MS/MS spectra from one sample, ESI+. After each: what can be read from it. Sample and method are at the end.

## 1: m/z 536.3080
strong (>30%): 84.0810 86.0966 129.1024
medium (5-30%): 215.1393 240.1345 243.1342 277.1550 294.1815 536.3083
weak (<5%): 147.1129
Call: Likely formula C26H41N5O7 ([M+H]+, ion C26H42N5O7+). Estimated probability 0.98. Retention time: 1.9 min.
Structure candidates for C26H41N5O7 [M+H]+, most likely first: CCC(C)C(N)C(=O)NC(CCC(=O)O)C(=O)NC(CCCCN)C(=O)NC(Cc1ccccc1)C(=O)O (in silico) (20%); none of these (80%)
Peaks: m/z 84.0810 C5H10N+; m/z 86.0966 C5H12N+; m/z 129.1024 C6H13N2O+; m/z 147.1129 C6H15N2O2+; m/z 215.1393 C10H19N2O3+; m/z 240.1345 C11H18N3O3+; m/z 243.1342 C11H19N2O4+; m/z 277.1550 C15H21N2O3+; m/z 294.1815 C15H24N3O3+; m/z 536.3083 precursor

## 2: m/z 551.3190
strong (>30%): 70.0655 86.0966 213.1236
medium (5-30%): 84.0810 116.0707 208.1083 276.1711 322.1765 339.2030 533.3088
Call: Likely formula C26H42N6O7 ([M+H]+, ion C26H43N6O7+). Estimated probability 0.99. Retention time: 2.4 min.
Structure candidates for C26H42N6O7 [M+H]+, most likely first: CC(C)CC(NC(=O)C1CCCN1C(=O)C(N)CCC(N)=O)C(=O)N1CCCC1C(=O)N1CCCC1C(=O)O (in silico) (8%); CCC(C)C(NC(=O)C(CCC(N)=O)NC(=O)C1CCCN1)C(=O)N1CCCC1C(=O)N1CCCC1C(=O)O (in silico) (3%); CCC(C)C(NC(=O)C1CCCN1C(=O)C(N)CCC(N)=O)C(=O)N1CCCC1C(=O)N1CCCC1C(=O)O (in silico) (3%); none of these (86%)
Peaks: m/z 70.0655 C4H8N+; m/z 84.0810 C5H10N+; m/z 86.0966 C5H12N+; m/z 116.0707 C5H10NO2+; m/z 208.1083 C10H14N3O2+; m/z 213.1236 C10H17N2O3+; m/z 276.1711 C15H22N3O2+; m/z 322.1765 C16H24N3O4+; m/z 339.2030 C16H27N4O4+; m/z 533.3088 C26H41N6O6+ loss of H2O

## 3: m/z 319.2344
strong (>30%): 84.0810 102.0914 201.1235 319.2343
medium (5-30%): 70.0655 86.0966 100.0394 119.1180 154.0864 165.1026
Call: Likely formula C14H30N4O4 ([M+H]+, ion C14H31N4O4+). Estimated probability 0.92. Retention time: 1.4 min.
Structure candidates for C14H30N4O4 [M+H]+, most likely first: NCCCCCN(O)C(=O)CCC(=O)NCCCCCNO (in silico) (17%); NCCCCCN(O)C(=O)CCC(=O)N(O)CCCCCN (in silico) (4%); none of these (79%)
Peaks: m/z 70.0655 C4H8N+; m/z 84.0810 C5H10N+; m/z 86.0966 C5H12N+; m/z 100.0394 C4H6NO2+; m/z 102.0914 C5H12NO+; m/z 119.1180 C5H15N2O+; m/z 154.0864 C8H12NO2+ loss of C6H19N3O2; m/z 165.1026 C9H13N2O+ loss of C5H18N2O3; m/z 201.1235 C9H17N2O3+ loss of C5H14N2O; m/z 319.2343 precursor

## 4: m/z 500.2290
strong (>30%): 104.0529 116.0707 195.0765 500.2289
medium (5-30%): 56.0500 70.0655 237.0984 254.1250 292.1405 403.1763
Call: Likely formula C20H33N7O6S ([M+H]+, ion C20H34N7O6S+). Estimated probability 0.91. Retention time: 1.4 min.
Peaks: m/z 56.0500 C3H6N+; m/z 70.0655 C4H8N+; m/z 104.0529 C4H10NS+; m/z 116.0707 C5H10NO2+; m/z 195.0765 C9H11N2O3+; m/z 237.0984 C10H13N4O3+; m/z 254.1250 C10H16N5O3+; m/z 292.1405 C13H18N5O3+; m/z 403.1763 C15H27N6O5S+ loss of C5H7NO; m/z 500.2289 precursor

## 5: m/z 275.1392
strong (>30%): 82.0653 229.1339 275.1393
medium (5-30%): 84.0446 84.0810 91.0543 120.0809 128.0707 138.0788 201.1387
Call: Likely formula C15H18N2O3 ([M+H]+, ion C15H19N2O3+). Likely class: Carboxylic acids and derivatives. Estimated probability 0.77. Retention time: 2.4 min.
Structure candidates for C15H18N2O3 [M+H]+, most likely first: O=C(NC(Cc1ccccc1)C(=O)O)C1=NCCCC1 (in silico) (15%); none of these (85%)
Peaks: m/z 82.0653 C5H8N+ loss of C10H11NO3; m/z 84.0446 C4H6NO+ loss of C11H13NO2; m/z 84.0810 C5H10N+ loss of C10H9NO3; m/z 91.0543 C7H7+ loss of C8H12N2O3; m/z 120.0809 C8H10N+ loss of C7H9NO3; m/z 128.0707 C6H10NO2+ loss of C9H9NO; m/z 201.1387 C13H17N2+ loss of C2H2O3; m/z 229.1339 C14H17N2O+ loss of CH2O2; m/z 275.1393 precursor

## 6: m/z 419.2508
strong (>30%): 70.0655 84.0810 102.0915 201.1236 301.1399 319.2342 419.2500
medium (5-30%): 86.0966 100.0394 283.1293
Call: Ion formula C18H35N4O7+; adduct and structure open. Estimated probability 0.98. Retention time: 1.8 min.
Peaks: m/z 70.0655 C4H8N+; m/z 84.0810 C5H10N+; m/z 86.0966 C5H12N+; m/z 100.0394 C4H6NO2+; m/z 102.0915 C5H12NO+; m/z 201.1236 C9H17N2O3+; m/z 301.1399 C13H21N2O6+ loss of C5H14N2O; m/z 319.2342 C14H31N4O4+ loss of C4H4O3; m/z 419.2500 precursor

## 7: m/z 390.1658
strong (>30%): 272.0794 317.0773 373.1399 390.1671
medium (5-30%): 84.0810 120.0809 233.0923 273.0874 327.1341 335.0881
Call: Ion formula C19H24N3O6+; adduct and structure open. Estimated probability 0.97. Retention time: 1.7 min.
Peaks: m/z 84.0810 C5H10N+; m/z 120.0809 C8H10N+; m/z 233.0923 C12H13N2O3+ loss of C7H11NO3; m/z 272.0794 C14H12N2O4+•; m/z 273.0874 C14H13N2O4+ loss of C5H11NO2; m/z 317.0773 C15H13N2O6+ loss of C4H11N; m/z 327.1341 C18H19N2O4+ loss of CH5NO2; m/z 373.1399 C19H21N2O6+ loss of NH3; m/z 390.1671 precursor

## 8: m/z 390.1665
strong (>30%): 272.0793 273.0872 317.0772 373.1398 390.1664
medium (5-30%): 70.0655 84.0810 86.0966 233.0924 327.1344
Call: Ion formula C19H24N3O6+; adduct and structure open. Estimated probability 0.97. Retention time: 2.4 min.
Peaks: m/z 70.0655 C4H8N+; m/z 84.0810 C5H10N+; m/z 86.0966 C5H12N+; m/z 233.0924 C12H13N2O3+ loss of C7H11NO3; m/z 272.0793 C14H12N2O4+•; m/z 273.0872 C14H13N2O4+ loss of C5H11NO2; m/z 317.0772 C15H13N2O6+ loss of C4H11N; m/z 327.1344 C18H19N2O4+ loss of CH5NO2; m/z 373.1398 C19H21N2O6+ loss of NH3; m/z 390.1664 precursor

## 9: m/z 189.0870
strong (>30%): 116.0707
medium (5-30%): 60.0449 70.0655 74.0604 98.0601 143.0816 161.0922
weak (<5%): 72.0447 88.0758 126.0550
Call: Ion formula C7H13N2O4+; adduct and structure open. Estimated probability 0.99. Retention time: 2.0 min.
Peaks: m/z 60.0449 C2H6NO+ loss of C5H7NO3; m/z 70.0655 C4H8N+ loss of C3H5NO4; m/z 74.0604 C3H8NO+ loss of C4H5NO3; m/z 98.0601 C5H8NO+ loss of C2H5NO3; m/z 116.0707 C5H10NO2+ loss of C2H3NO2; m/z 143.0816 C6H11N2O2+ loss of CH2O2; m/z 161.0922 C6H13N2O3+ loss of CO

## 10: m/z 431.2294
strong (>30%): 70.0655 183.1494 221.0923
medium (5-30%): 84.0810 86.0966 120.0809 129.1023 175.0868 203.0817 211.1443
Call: Likely formula C22H30N4O5 ([M+H]+, ion C22H31N4O5+). Likely class: Carboxylic acids and derivatives. Estimated probability 0.99. Retention time: 2.1 min.
Peaks: m/z 70.0655 C4H8N+; m/z 84.0810 C5H10N+; m/z 86.0966 C5H12N+; m/z 120.0809 C8H10N+; m/z 129.1023 C6H13N2O+; m/z 175.0868 C10H11N2O+; m/z 183.1494 C10H19N2O+; m/z 203.0817 C11H11N2O2+; m/z 211.1443 C11H19N2O2+; m/z 221.0923 C11H13N2O3+

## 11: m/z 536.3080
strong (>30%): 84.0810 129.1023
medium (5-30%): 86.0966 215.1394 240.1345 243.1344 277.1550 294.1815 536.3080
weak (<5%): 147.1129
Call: Likely formula C26H41N5O7 ([M+H]+, ion C26H42N5O7+). Estimated probability 0.97. Retention time: 1.5 min.
Structure candidates for C26H41N5O7 [M+H]+, most likely first: CCC(C)C(N)C(=O)NC(CCC(=O)O)C(=O)NC(CCCCN)C(=O)NC(Cc1ccccc1)C(=O)O (in silico) (20%); none of these (80%)
Peaks: m/z 84.0810 C5H10N+; m/z 86.0966 C5H12N+; m/z 129.1023 C6H13N2O+; m/z 147.1129 C6H15N2O2+; m/z 215.1394 C10H19N2O3+; m/z 240.1345 C11H18N3O3+; m/z 243.1344 C11H19N2O4+; m/z 277.1550 C15H21N2O3+; m/z 294.1815 C15H24N3O3+; m/z 536.3080 precursor

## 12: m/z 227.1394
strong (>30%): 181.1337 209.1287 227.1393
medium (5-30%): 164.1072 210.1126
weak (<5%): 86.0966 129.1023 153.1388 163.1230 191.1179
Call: Likely formula C11H18N2O3 ([M+H]+, ion C11H19N2O3+). Estimated probability 0.97. Retention time: 1.3 min.
Peaks: m/z 129.1023 C6H13N2O+ loss of C5H6O2; m/z 153.1388 C9H17N2+ loss of C2H2O3; m/z 164.1072 C10H14NO+ loss of CH5NO2; m/z 181.1337 C10H17N2O+ loss of CH2O2; m/z 209.1287 C11H17N2O2+ loss of H2O; m/z 210.1126 C11H16NO3+ loss of NH3; m/z 227.1393 precursor

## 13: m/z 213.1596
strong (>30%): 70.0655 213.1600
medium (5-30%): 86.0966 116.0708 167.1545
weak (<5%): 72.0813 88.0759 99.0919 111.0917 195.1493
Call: Ion formula C11H21N2O2+; adduct and structure open. Estimated probability 1.00. Retention time: 1.7 min.
Peaks: m/z 70.0655 C4H8N+ loss of C7H13NO2; m/z 72.0813 C4H10N+ loss of C7H11NO2; m/z 86.0966 C5H12N+ loss of C6H9NO2; m/z 99.0919 C5H11N2+ loss of C6H10O2; m/z 116.0708 C5H10NO2+ loss of C6H11N; m/z 167.1545 C10H19N2+ loss of CH2O2; m/z 195.1493 C11H19N2O+ loss of H2O; m/z 213.1600 precursor

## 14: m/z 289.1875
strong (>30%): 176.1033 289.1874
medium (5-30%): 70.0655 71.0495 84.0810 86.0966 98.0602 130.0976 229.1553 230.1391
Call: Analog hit: 2-(2-amino-5-carbamimidamidopentanamido)-3-methylpentanoic acid | CCC(C)C(NC(=O)C(N)CCCN=C(N)N)C(=O)O | [M+H]+ | delta +0.9840 | +O -HN. Formula C12H24N4O4, [M+H]+. Treat the relationship as a lead only. Retention time: 1.3 min.
Peaks: m/z 70.0655 C4H8N+; m/z 71.0495 C4H7O+; m/z 84.0810 C5H10N+; m/z 86.0966 C5H12N+; m/z 98.0602 C5H8NO+ loss of C7H17N3O3; m/z 130.0976 C5H12N3O+ loss of C7H13NO3; m/z 176.1033 C6H14N3O3+ loss of C6H11NO; m/z 229.1553 C11H21N2O3+ loss of CH4N2O; m/z 230.1391 C11H20NO4+ loss of CH5N3; m/z 289.1874 precursor

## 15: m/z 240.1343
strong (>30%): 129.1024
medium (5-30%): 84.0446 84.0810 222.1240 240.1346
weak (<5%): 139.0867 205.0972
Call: Ion formula C11H18N3O3+; adduct and structure open. Likely class: Carboxylic acids and derivatives. Estimated probability 0.91. Retention time: 2.0 min.
Peaks: m/z 84.0446 C4H6NO+ loss of C7H12N2O2; m/z 84.0810 C5H10N+ loss of C6H8N2O3; m/z 129.1024 C6H13N2O+ loss of C5H5NO2; m/z 139.0867 C7H11N2O+ loss of C4H7NO2; m/z 222.1240 C11H16N3O2+ loss of H2O; m/z 240.1346 precursor

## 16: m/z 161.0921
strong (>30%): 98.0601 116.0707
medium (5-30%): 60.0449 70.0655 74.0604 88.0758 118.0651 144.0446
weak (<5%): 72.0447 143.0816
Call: Likely formula C6H12N2O3 ([M+H]+, ion C6H13N2O3+). Estimated probability 0.95. Retention time: 2.0 min.
Structure candidates for C6H12N2O3 [M+H]+, most likely first: 3-hydroxy-2-(2-oxopropylamino)propanamide, CC(=O)CNC(CO)C(N)=O (17%); none of these (83%)
Peaks: m/z 60.0449 C2H6NO+ loss of C4H7NO2; m/z 70.0655 C4H8N+ loss of C2H5NO3; m/z 74.0604 C3H8NO+ loss of C3H5NO2; m/z 88.0758 C4H10NO+ loss of C2H3NO2; m/z 98.0601 C5H8NO+ loss of CH5NO2; m/z 116.0707 C5H10NO2+ loss of CH3NO; m/z 143.0816 C6H11N2O2+ loss of H2O

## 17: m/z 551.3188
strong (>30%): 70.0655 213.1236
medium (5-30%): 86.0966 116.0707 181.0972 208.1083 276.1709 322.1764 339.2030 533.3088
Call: Likely formula C26H42N6O7 ([M+H]+, ion C26H43N6O7+). Estimated probability 0.99. Retention time: 2.0 min.
Structure candidates for C26H42N6O7 [M+H]+, most likely first: CC(C)CC(NC(=O)C1CCCN1C(=O)C(N)CCC(N)=O)C(=O)N1CCCC1C(=O)N1CCCC1C(=O)O (in silico) (8%); CCC(C)C(NC(=O)C(CCC(N)=O)NC(=O)C1CCCN1)C(=O)N1CCCC1C(=O)N1CCCC1C(=O)O (in silico) (3%); CCC(C)C(NC(=O)C1CCCN1C(=O)C(N)CCC(N)=O)C(=O)N1CCCC1C(=O)N1CCCC1C(=O)O (in silico) (3%); none of these (86%)
Peaks: m/z 70.0655 C4H8N+; m/z 86.0966 C5H12N+; m/z 116.0707 C5H10NO2+; m/z 181.0972 C9H13N2O2+; m/z 208.1083 C10H14N3O2+; m/z 213.1236 C10H17N2O3+; m/z 276.1709 C15H22N3O2+; m/z 322.1764 C16H24N3O4+; m/z 339.2030 C16H27N4O4+; m/z 533.3088 C26H41N6O6+ loss of H2O

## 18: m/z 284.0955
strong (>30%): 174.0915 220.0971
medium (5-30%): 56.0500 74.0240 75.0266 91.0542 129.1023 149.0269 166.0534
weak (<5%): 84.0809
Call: Likely formula C13H17NO4S ([M+H]+, ion C13H18NO4S+). Estimated probability 0.99. Retention time: 2.1 min.
Structure candidates for C13H17NO4S [M+H]+, most likely first: 4-methylsulfinyl-2-[(2-phenylacetyl)amino]butanoic acid, CS(=O)CCC(NC(=O)Cc1ccccc1)C(=O)O (in silico) (22%); none of these (78%)
Peaks: m/z 56.0500 C3H6N+; m/z 74.0240 C2H4NO2+; m/z 75.0266 C3H7S+; m/z 84.0809 C5H10N+; m/z 91.0542 C7H7+ loss of C6H11NO4S; m/z 149.0269 C5H9O3S+ loss of C8H9NO; m/z 166.0534 C5H12NO3S+ loss of C8H6O; m/z 174.0915 C11H12NO+ loss of C2H6O3S; m/z 220.0971 C12H14NO3+ loss of CH4OS

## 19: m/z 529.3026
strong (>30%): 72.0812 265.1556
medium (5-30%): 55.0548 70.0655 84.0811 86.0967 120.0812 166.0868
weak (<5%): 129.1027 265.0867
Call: Ion formula C28H41N4O6+; adduct and structure open. Likely class: Carboxylic acids and derivatives. Estimated probability 0.95. Retention time: 1.6 min.
Structure candidates for C14H20N2O3 [2M+H]+, most likely first: Valylphenylalanine, CC(C)C(N)C(=O)NC(Cc1ccccc1)C(=O)O (30%); none of these (70%)
Peaks: m/z 55.0548 C4H7+; m/z 70.0655 C4H8N+; m/z 72.0812 C4H10N+; m/z 84.0811 C5H10N+; m/z 86.0967 C5H12N+; m/z 120.0812 C8H10N+; m/z 129.1027 C6H13N2O+; m/z 166.0868 C9H12NO2+; m/z 265.1556 C14H21N2O3+

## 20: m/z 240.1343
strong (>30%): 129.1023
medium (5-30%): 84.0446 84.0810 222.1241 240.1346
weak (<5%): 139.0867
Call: Ion formula C11H18N3O3+; adduct and structure open. Estimated probability 0.91. Retention time: 1.5 min.
Peaks: m/z 84.0446 C4H6NO+ loss of C7H12N2O2; m/z 84.0810 C5H10N+ loss of C6H8N2O3; m/z 129.1023 C6H13N2O+ loss of C5H5NO2; m/z 222.1241 C11H16N3O2+ loss of H2O; m/z 240.1346 precursor

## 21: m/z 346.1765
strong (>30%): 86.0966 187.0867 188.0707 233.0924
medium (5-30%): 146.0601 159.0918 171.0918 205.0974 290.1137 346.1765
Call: Likely formula C18H23N3O4 ([M+H]+, ion C18H24N3O4+). Likely class: Carboxylic acids and derivatives. Estimated probability 0.88. Retention time: 1.7 min.
Peaks: m/z 86.0966 C5H12N+; m/z 146.0601 C9H8NO+; m/z 159.0918 C10H11N2+ loss of C8H13NO4; m/z 171.0918 C11H11N2+ loss of C7H13NO4; m/z 187.0867 C11H11N2O+ loss of C7H13NO3; m/z 188.0707 C11H10NO2+ loss of C7H14N2O2; m/z 205.0974 C11H13N2O2+ loss of C7H11NO2; m/z 233.0924 C12H13N2O3+ loss of C6H11NO; m/z 290.1137 C14H16N3O4+ loss of C4H8; m/z 346.1765 precursor

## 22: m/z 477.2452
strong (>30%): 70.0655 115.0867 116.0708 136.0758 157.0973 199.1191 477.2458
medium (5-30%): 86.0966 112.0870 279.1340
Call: Likely formula C22H32N6O6 ([M+H]+, ion C22H33N6O6+). Estimated probability 1.00. Retention time: 1.8 min.
Peaks: m/z 70.0655 C4H8N+; m/z 86.0966 C5H12N+; m/z 112.0870 C5H10N3+; m/z 115.0867 C5H11N2O+; m/z 116.0708 C5H10NO2+; m/z 136.0758 C8H10NO+; m/z 157.0973 C7H13N2O2+; m/z 199.1191 C8H15N4O2+; m/z 279.1340 C14H19N2O4+ loss of C8H14N4O2; m/z 477.2458 precursor

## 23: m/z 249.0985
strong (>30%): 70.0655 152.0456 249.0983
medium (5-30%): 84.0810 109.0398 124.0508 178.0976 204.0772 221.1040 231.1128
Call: Ion formula C11H13N4O3+; adduct and structure open. Estimated probability 0.98. Retention time: 1.7 min.
Peaks: m/z 70.0655 C4H8N+ loss of C7H5N3O3; m/z 84.0810 C5H10N+ loss of C6H3N3O3; m/z 109.0398 C5H5N2O+ loss of C6H8N2O2; m/z 124.0508 C5H6N3O+ loss of C6H7NO2; m/z 152.0456 C6H6N3O2+ loss of C5H7NO; m/z 178.0976 C9H12N3O+ loss of C2HNO2; m/z 204.0772 C10H10N3O2+ loss of CH3NO; m/z 221.1040 C10H13N4O2+ loss of CO; m/z 249.0983 precursor

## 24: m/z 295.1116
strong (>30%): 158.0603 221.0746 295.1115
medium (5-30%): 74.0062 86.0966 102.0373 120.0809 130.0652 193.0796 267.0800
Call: Best ion formula, uncertain: C14H19N2O3S+. Estimated probability 0.53. Retention time: 1.3 min.
Peaks: m/z 74.0062 C2H4NS+; m/z 86.0966 C5H12N+; m/z 102.0373 C4H8NS+ loss of C10H11NO3; m/z 120.0809 C8H10N+ loss of C6H9NO3S; m/z 130.0652 C9H8N+ loss of C5H11NO3S; m/z 158.0603 C10H8NO+ loss of C4H11NO2S; m/z 193.0796 C10H13N2S+ loss of C4H6O3; m/z 221.0746 C11H13N2OS+ loss of C3H6O2; m/z 267.0800 C12H15N2O3S+ loss of C2H4; m/z 295.1115 precursor

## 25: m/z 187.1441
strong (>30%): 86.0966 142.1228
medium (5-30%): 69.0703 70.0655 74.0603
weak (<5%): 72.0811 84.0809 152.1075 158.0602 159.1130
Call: Ion formula C9H19N2O2+; adduct and structure open. Likely class: Carboxylic acids and derivatives. Estimated probability 0.96. Retention time: 1.8 min.
Peaks: m/z 69.0703 C5H9+ loss of C4H10N2O2; m/z 70.0655 C4H8N+ loss of C5H11NO2; m/z 74.0603 C3H8NO+ loss of C6H11NO; m/z 86.0966 C5H12N+ loss of C4H7NO2; m/z 142.1228 C8H16NO+ loss of CH3NO; m/z 152.1075 C9H14NO+ loss of H2O + NH3; m/z 159.1130 C7H15N2O2+ loss of C2H4

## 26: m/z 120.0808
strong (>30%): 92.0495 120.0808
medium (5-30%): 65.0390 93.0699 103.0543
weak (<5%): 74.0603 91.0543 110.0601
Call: Ion formula C8H10N+; adduct and structure open. Estimated probability 1.00. Retention time: 2.1 min.
Peaks: m/z 65.0390 C5H5+ loss of C3H5N; m/z 92.0495 C6H6N+ loss of C2H4; m/z 93.0699 C7H9+ loss of HCN; m/z 103.0543 C8H7+ loss of NH3; m/z 120.0808 precursor

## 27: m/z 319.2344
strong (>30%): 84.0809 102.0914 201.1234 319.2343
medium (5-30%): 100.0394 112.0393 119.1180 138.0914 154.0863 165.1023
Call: Likely formula C14H30N4O4 ([M+H]+, ion C14H31N4O4+). Estimated probability 0.93. Retention time: 2.5 min.
Structure candidates for C14H30N4O4 [M+H]+, most likely first: NCCCCCN(O)C(=O)CCC(=O)NCCCCCNO (in silico) (17%); NCCCCCN(O)C(=O)CCC(=O)N(O)CCCCCN (in silico) (4%); none of these (79%)
Peaks: m/z 84.0809 C5H10N+; m/z 100.0394 C4H6NO2+; m/z 102.0914 C5H12NO+; m/z 112.0393 C5H6NO2+; m/z 119.1180 C5H15N2O+; m/z 138.0914 C8H12NO+ loss of C6H19N3O3; m/z 154.0863 C8H12NO2+ loss of C6H19N3O2; m/z 165.1023 C9H13N2O+ loss of C5H18N2O3; m/z 201.1234 C9H17N2O3+ loss of C5H14N2O; m/z 319.2343 precursor

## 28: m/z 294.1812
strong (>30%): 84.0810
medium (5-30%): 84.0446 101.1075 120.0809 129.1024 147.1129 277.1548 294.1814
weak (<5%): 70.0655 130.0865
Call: Ion formula C15H24N3O3+; adduct and structure open. Likely class: Carboxylic acids and derivatives. Estimated probability 1.00. Retention time: 1.8 min.
Peaks: m/z 84.0446 C4H6NO+; m/z 84.0810 C5H10N+; m/z 101.1075 C5H13N2+ loss of C10H11NO3; m/z 120.0809 C8H10N+ loss of C7H14N2O3; m/z 129.1024 C6H13N2O+ loss of C9H11NO2; m/z 130.0865 C6H12NO2+ loss of C9H12N2O; m/z 147.1129 C6H15N2O2+ loss of C9H9NO; m/z 277.1548 C15H21N2O3+ loss of NH3; m/z 294.1814 precursor

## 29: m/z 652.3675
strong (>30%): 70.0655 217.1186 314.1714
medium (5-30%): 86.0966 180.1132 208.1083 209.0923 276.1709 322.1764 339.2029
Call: Likely formula C30H49N7O9 ([M+H]+, ion C30H50N7O9+). Estimated probability 0.96. Retention time: 2.3 min.
Structure candidates for C30H49N7O9 [M+H]+, most likely first: CC(C)CC(NC(=O)C1CCCN1C(=O)C(N)CCC(N)=O)C(=O)N1CCCC1C(=O)N1CCCC1C(=O)NC(C(=O)O)C(C)O (in silico) (16%); none of these (84%)
Peaks: m/z 70.0655 C4H8N+; m/z 86.0966 C5H12N+; m/z 180.1132 C9H14N3O+; m/z 208.1083 C10H14N3O2+; m/z 209.0923 C10H13N2O3+; m/z 217.1186 C9H17N2O4+; m/z 276.1709 C15H22N3O2+; m/z 314.1714 C14H24N3O5+; m/z 322.1764 C16H24N3O4+

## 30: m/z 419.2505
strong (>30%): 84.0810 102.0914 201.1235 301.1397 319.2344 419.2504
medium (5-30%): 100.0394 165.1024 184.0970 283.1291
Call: Likely formula C18H34N4O7 ([M+H]+, ion C18H35N4O7+). Estimated probability 0.98. Retention time: 1.4 min.
Structure candidates for C18H34N4O7 [M+H]+, most likely first: bisucaberin B, NCCCCCN(O)C(=O)CCC(=O)NCCCCCN(O)C(=O)CCC(=O)O (49%); none of these (51%)
Peaks: m/z 84.0810 C5H10N+; m/z 100.0394 C4H6NO2+; m/z 102.0914 C5H12NO+; m/z 165.1024 C9H13N2O+; m/z 184.0970 C9H14NO3+; m/z 201.1235 C9H17N2O3+; m/z 301.1397 C13H21N2O6+ loss of C5H14N2O; m/z 319.2344 C14H31N4O4+ loss of C4H4O3; m/z 419.2504 precursor

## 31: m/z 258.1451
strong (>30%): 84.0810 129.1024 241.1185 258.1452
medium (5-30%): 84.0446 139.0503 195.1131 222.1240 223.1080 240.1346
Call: Ion formula C11H20N3O4+; adduct and structure open. Estimated probability 1.00. Retention time: 2.0 min.
Peaks: m/z 84.0446 C4H6NO+ loss of C7H14N2O3; m/z 84.0810 C5H10N+ loss of C6H10N2O4; m/z 129.1024 C6H13N2O+ loss of C5H7NO3; m/z 139.0503 C6H7N2O2+ loss of C5H13NO2; m/z 195.1131 C10H15N2O2+ loss of CH5NO2; m/z 222.1240 C11H16N3O2+ loss of 2 H2O; m/z 223.1080 C11H15N2O3+ loss of H2O + NH3; m/z 240.1346 C11H18N3O3+ loss of H2O; m/z 241.1185 C11H17N2O4+ loss of NH3; m/z 258.1452 precursor

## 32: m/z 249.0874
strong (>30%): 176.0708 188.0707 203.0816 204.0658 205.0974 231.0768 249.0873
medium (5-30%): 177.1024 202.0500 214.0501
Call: Likely formula C12H12N2O4 ([M+H]+, ion C12H13N2O4+). Estimated probability 0.77. Retention time: 2.3 min.
Peaks: m/z 176.0708 C10H10NO2+ loss of C2H3NO2; m/z 177.1024 C10H13N2O+ loss of C2O3; m/z 188.0707 C11H10NO2+ loss of CH3NO2; m/z 202.0500 C11H8NO3+ loss of CH5NO; m/z 203.0816 C11H11N2O2+ loss of CH2O2; m/z 204.0658 C11H10NO3+ loss of CH3NO; m/z 205.0974 C11H13N2O2+ loss of CO2; m/z 214.0501 C12H8NO3+ loss of H2O + NH3; m/z 231.0768 C12H11N2O3+ loss of H2O; m/z 249.0873 precursor

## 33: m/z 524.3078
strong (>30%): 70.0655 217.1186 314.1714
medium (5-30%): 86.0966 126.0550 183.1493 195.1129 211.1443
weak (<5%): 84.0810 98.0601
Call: Likely formula C25H41N5O7 ([M+H]+, ion C25H42N5O7+). Estimated probability 0.98. Retention time: 2.1 min.
Structure candidates for C25H41N5O7 [M+H]+, most likely first: CCC(C)C(NC(=O)C1CCCN1)C(=O)N1CCCC1C(=O)N1CCCC1C(=O)NC(C(=O)O)C(C)O (in silico) (13%); none of these (87%)
Peaks: m/z 70.0655 C4H8N+; m/z 84.0810 C5H10N+; m/z 86.0966 C5H12N+; m/z 126.0550 C6H8NO2+; m/z 183.1493 C10H19N2O+; m/z 195.1129 C10H15N2O2+; m/z 211.1443 C11H19N2O2+; m/z 217.1186 C9H17N2O4+; m/z 314.1714 C14H24N3O5+

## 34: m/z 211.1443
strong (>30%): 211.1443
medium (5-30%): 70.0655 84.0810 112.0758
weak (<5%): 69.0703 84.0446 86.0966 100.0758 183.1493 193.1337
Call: Ion formula C11H19N2O2+; adduct and structure open. Estimated probability 1.00. Retention time: 1.9 min.
Peaks: m/z 69.0703 C5H9+ loss of C6H10N2O2; m/z 70.0655 C4H8N+ loss of C7H11NO2; m/z 84.0446 C4H6NO+ loss of C7H13NO; m/z 84.0810 C5H10N+ loss of C6H9NO2; m/z 86.0966 C5H12N+ loss of C6H7NO2; m/z 100.0758 C5H10NO+ loss of C6H9NO; m/z 112.0758 C6H10NO+ loss of C5H9NO; m/z 183.1493 C10H19N2O+ loss of CO; m/z 193.1337 C11H17N2O+ loss of H2O; m/z 211.1443 precursor

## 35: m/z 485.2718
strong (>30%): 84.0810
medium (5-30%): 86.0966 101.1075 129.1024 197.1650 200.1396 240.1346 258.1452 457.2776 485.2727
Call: Likely formula C21H36N6O7 ([M+H]+, ion C21H37N6O7+). Estimated probability 0.98. Retention time: 1.4 min.
Peaks: m/z 84.0810 C5H10N+; m/z 86.0966 C5H12N+; m/z 101.1075 C5H13N2+; m/z 129.1024 C6H13N2O+; m/z 197.1650 C11H21N2O+; m/z 200.1396 C9H18N3O2+; m/z 240.1346 C11H18N3O3+; m/z 258.1452 C11H20N3O4+; m/z 457.2776 C20H37N6O6+ loss of CO; m/z 485.2727 precursor

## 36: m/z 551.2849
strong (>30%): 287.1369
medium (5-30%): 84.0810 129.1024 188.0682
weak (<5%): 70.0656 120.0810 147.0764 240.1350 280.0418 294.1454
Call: Ion formula C28H40N4NaO6+; adduct and structure open. This ion alone may not settle the call. Estimated probability 0.91. Retention time: 1.6 min.
Peaks: m/z 84.0810 C5H10N+; m/z 120.0810 C8H10N+; m/z 129.1024 C6H13N2O+; m/z 188.0682 C9H11NNaO2+; m/z 287.1369 C14H20N2NaO3+

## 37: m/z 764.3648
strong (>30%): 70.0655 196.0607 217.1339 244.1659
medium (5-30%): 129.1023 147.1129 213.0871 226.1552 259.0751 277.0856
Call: Likely formula C35H53N7O10S ([M+H]+, ion C35H54N7O10S+). Estimated probability 0.95. Retention time: 2.0 min.
Structure candidates for C35H53N7O10S [M+H]+, most likely first: CS(=O)CCC(NC(=O)C(N)CCC(=O)O)C(=O)N1CCCC1C(=O)NC(Cc1ccccc1)C(=O)N1CCCC1C(=O)NC(CCCCN)C(=O)O (in silico) (10%); none of these (90%)
Peaks: m/z 70.0655 C4H8N+; m/z 129.1023 C6H13N2O+; m/z 147.1129 C6H15N2O2+; m/z 213.0871 C9H13N2O4+; m/z 217.1339 C13H17N2O+; m/z 226.1552 C11H20N3O2+; m/z 244.1659 C11H22N3O3+

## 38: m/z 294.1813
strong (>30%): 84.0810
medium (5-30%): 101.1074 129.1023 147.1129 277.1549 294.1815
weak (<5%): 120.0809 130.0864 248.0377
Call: Ion formula C15H24N3O3+; adduct and structure open. Likely class: Carboxylic acids and derivatives. Estimated probability 1.00. Retention time: 1.5 min.
Peaks: m/z 84.0810 C5H10N+; m/z 101.1074 C5H13N2+ loss of C10H11NO3; m/z 129.1023 C6H13N2O+ loss of C9H11NO2; m/z 147.1129 C6H15N2O2+ loss of C9H9NO; m/z 277.1549 C15H21N2O3+ loss of NH3; m/z 294.1815 precursor

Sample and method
Organism listed for the study: Bacteria
Instrument: Q Exactive
Study design: Cheese-associated bacterial cultures were grown under different levels of iron limitation, with and without added iron, and extracted with methanol to look for siderophores. Cultures of two isolates and a CCA medium series are compared across dilution levels of the medium.
Sample: strain: JB182
Data set: Cheese culture extracts 20190516
MassIVE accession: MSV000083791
